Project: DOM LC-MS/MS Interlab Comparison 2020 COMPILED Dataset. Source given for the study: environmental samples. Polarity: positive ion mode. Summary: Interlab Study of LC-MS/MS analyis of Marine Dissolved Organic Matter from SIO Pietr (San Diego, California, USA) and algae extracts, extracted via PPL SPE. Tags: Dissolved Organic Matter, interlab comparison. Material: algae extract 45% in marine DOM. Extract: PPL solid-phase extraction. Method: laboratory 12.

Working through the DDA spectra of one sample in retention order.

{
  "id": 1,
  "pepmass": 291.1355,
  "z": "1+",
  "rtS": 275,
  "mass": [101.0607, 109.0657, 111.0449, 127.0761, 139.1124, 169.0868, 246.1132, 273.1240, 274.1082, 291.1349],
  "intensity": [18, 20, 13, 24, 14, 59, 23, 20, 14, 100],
  "ann": ["C5H9O2+", "C7H9O+", "C6H7O2+", "C7H11O2+", "C9H15O+", "C9H13O3+", "C14H16NO3+", "C15H17N2O3+", "C15H16NO4+", "C15H19N2O4+ precursor"]
}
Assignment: The ion is C15H19N2O4+.

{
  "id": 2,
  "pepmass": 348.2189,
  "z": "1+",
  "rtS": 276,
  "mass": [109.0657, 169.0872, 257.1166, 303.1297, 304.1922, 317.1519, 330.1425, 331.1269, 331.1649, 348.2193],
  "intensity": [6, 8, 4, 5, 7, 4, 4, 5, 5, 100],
  "ann": ["C7H9O+", "C9H13O3+", "", "", "C18H26NO3+", "", "", "", "", "C20H30NO4+ precursor"]
}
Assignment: The ion is C20H30NO4+.

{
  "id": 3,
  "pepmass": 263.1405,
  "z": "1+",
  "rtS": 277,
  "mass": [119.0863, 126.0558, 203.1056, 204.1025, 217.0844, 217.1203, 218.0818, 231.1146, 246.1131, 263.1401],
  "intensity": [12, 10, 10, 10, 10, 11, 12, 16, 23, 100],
  "ann": ["C9H11+", "C6H8NO2+", "", "C12H14NO2+", "", "", "C12H12NO3+", "C13H15N2O2+", "C14H16NO3+", "C14H19N2O3+ precursor"]
}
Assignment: Best ion formula, uncertain: C14H19N2O3+.

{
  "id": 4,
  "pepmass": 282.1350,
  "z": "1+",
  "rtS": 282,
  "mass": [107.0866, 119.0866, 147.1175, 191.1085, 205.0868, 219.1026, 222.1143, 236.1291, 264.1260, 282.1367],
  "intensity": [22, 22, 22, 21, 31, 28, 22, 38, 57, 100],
  "ann": ["C8H11+", "C9H11+", "C11H15+", "C12H15O2+", "C12H13O3+", "C13H15O3+", "C12H16NO3+", "C13H18NO3+", "C14H18NO4+", "C14H20NO5+ precursor"]
}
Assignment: The ion is C14H20NO5+.

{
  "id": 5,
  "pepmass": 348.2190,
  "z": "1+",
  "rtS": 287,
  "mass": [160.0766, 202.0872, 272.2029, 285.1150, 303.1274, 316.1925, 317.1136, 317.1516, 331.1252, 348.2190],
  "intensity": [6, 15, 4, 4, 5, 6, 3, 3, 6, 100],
  "ann": ["C10H10NO+", "C12H12NO2+", "C18H26NO+", "", "", "C19H26NO3+", "", "", "", "C20H30NO4+ precursor"]
}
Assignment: The ion is C20H30NO4+.

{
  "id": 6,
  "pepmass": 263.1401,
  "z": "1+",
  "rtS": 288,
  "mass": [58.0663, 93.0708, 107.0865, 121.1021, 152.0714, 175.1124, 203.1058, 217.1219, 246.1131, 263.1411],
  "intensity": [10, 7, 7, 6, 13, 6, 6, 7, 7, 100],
  "ann": ["C3H8N+", "C7H9+", "C8H11+", "", "C8H10NO2+", "C12H15O+", "", "", "C14H16NO3+", "C14H19N2O3+ precursor"]
}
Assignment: Best ion formula, uncertain: C14H19N2O3+.

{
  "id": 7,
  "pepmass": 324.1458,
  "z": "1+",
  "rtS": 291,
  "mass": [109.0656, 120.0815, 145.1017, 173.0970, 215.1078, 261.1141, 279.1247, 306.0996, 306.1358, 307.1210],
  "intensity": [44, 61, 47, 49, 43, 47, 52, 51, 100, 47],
  "ann": ["C7H9O+", "", "C11H13+", "C12H13O+", "C14H15O2+", "C15H17O4+", "C15H19O5+", "", "C16H20NO5+", "C16H19O6+"]
}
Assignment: The ion is C16H22NO6+.

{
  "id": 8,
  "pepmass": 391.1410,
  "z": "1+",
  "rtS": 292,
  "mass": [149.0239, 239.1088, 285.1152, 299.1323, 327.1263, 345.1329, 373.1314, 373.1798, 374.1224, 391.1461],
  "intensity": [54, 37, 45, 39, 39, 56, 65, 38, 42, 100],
  "ann": ["C8H5O3+", "C16H15O2+", "C17H17O4+", "", "C19H19O5+", "", "C20H21O7+", "", "", ""]
}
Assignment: The ion is C20H23O8+.
Chance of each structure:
  Eurycomanone, C=C1C(O)C2(O)OCC34C(CC5C(C)=CC(=O)C(O)C5(C)C23)OC(=O)C(O)C14O as [M+H-H2O]+ (0.06)
  CC1CCC2(C(=O)O)C(C(=O)O)C(=O)CCC2C12CC(c1ccoc1)OC2=O as [M+H]+ (0.05)
  other (0.89)

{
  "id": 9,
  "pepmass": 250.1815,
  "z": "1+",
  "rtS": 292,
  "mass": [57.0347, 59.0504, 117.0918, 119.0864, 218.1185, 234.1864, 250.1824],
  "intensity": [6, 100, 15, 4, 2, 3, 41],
  "ann": ["C3H5O+", "C3H7O+", "C6H13O2+", "C9H11+", "", "", "C15H24NO2+ precursor"]
}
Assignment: The ion is C15H24NO2+.

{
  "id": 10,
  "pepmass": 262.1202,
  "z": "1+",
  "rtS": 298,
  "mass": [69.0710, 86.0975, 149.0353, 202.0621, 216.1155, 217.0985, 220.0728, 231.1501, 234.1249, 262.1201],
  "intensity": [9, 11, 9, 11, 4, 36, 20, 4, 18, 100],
  "ann": ["C5H9+", "C5H12N+", "C7H5N2O2+", "C10H8N3O2+", "C12H14N3O+", "C12H13N2O2+", "C10H10N3O3+", "", "C12H16N3O2+", "C13H16N3O3+ precursor"]
}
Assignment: Level 3: C13H15N3O3 | [M+H]+ | Imazapyr or isomer | CC(C)C1(C)N=C(c2ncccc2C(=O)O)NC1=O

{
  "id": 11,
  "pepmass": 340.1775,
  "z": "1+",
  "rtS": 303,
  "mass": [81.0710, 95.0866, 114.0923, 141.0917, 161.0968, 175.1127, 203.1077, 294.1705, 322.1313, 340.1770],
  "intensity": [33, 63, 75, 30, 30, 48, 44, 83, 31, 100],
  "ann": ["C6H9+", "C7H11+", "C6H12NO+", "C8H13O2+", "C11H13O+", "C12H15O+", "C13H15O2+", "C16H24NO4+", "", "C17H26NO6+ precursor"]
}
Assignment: Ion C17H26NO6+, likely [M+H]+ of C17H25NO6; structure open. Class: Carboxylic acids and derivatives.

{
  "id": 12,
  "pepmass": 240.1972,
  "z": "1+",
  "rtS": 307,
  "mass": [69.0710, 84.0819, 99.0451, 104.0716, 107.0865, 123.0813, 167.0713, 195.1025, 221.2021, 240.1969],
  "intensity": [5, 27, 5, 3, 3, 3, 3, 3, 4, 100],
  "ann": ["C5H9+", "C5H10N+", "C5H7O2+", "C4H10NO2+", "C8H11+", "", "", "", "", "C14H26NO2+ precursor"]
}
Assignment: The ion is C14H26NO2+.

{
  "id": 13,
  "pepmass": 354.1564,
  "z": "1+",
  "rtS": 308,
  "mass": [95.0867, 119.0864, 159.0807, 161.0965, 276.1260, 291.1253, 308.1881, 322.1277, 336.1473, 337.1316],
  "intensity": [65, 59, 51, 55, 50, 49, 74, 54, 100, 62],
  "ann": ["C7H11+", "C9H11+", "C11H11O+", "C11H13O+", "C15H18NO4+", "C16H19O5+", "", "", "C17H22NO6+", "C17H21O7+"]
}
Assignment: The ion is C17H24NO7+.

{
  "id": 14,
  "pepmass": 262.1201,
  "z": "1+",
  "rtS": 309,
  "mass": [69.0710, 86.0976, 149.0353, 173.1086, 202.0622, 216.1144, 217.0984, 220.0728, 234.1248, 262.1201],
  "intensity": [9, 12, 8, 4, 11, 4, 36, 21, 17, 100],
  "ann": ["C5H9+", "C5H12N+", "C7H5N2O2+", "C11H13N2+", "C10H8N3O2+", "C12H14N3O+", "C12H13N2O2+", "C10H10N3O3+", "C12H16N3O2+", "C13H16N3O3+ precursor"]
}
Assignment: [M+H]+, C13H15N3O3, CC(C)C1(C)N=C(c2ncccc2C(=O)O)NC1=O, Imazapyr [level 2]

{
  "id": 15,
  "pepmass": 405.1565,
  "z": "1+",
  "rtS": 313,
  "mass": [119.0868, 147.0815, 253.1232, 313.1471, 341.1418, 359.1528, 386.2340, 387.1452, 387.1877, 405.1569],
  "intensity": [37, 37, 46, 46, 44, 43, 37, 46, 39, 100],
  "ann": ["C9H11+", "C10H11O+", "C17H17O2+", "C19H21O4+", "C20H21O5+", "C20H23O6+", "", "C21H23O7+", "", "C21H25O8+ precursor"]
}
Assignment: The ion is C21H25O8+.

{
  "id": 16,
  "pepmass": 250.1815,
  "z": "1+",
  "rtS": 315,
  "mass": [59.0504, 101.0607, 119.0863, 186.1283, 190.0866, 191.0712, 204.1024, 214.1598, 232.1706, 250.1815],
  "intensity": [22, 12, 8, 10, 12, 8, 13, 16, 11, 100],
  "ann": ["C3H7O+", "C5H9O2+", "C9H11+", "C13H16N+", "", "", "", "C15H20N+", "C15H22NO+", "C15H24NO2+ precursor"]
}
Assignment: The ion is C15H24NO2+.

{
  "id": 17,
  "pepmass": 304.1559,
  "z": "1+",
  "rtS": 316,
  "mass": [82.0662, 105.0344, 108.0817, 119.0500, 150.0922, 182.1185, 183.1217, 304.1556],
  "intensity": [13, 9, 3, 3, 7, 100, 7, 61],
  "ann": ["C5H8N+", "C7H5O+ benzoyl", "C7H10N+", "C8H7O+", "C9H12NO+", "C10H16NO2+", "", "C17H22NO4+ precursor"]
}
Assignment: Level 2: Cocaine | C17H21NO4 | [M+H]+ | C(=O)(OC)C1C(OC(=O)c2ccccc2)CC2CCC1N2C. (Benzenoids / Benzene and substituted derivatives)

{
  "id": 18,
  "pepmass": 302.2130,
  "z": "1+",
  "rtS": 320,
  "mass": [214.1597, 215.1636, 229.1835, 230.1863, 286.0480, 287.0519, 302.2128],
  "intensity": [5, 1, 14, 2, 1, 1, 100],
  "ann": ["C15H20N+", "", "C16H23N+•", "", "", "", "C19H28NO2+ precursor"]
}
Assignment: The ion is C19H28NO2+.

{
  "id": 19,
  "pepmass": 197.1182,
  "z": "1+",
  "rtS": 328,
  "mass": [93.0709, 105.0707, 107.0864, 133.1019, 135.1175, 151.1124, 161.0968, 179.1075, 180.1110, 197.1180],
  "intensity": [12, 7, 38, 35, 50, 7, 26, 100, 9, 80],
  "ann": ["C7H9+", "C8H9+", "C8H11+", "", "C10H15+", "C10H15O+", "C11H13O+", "C11H15O2+", "", "C11H17O3+ precursor"]
}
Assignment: Loliolide, C11H16O3, [M+H]+, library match (level 2). SMILES CC1(C)CC(O)CC2(C)OC(=O)C=C12. Class: Benzofurans.

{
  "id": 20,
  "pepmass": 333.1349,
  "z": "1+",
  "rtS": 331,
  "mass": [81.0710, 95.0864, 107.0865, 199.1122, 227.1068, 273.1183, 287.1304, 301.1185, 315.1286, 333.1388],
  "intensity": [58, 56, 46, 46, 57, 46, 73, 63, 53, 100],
  "ann": ["C6H9+", "C7H11+", "C8H11+", "C14H15O+", "C15H15O2+", "", "C17H19O4+", "", "", "C18H21O6+ precursor"]
}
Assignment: Ion C18H21O6+, likely [M+H]+ of C18H20O6; structure open.
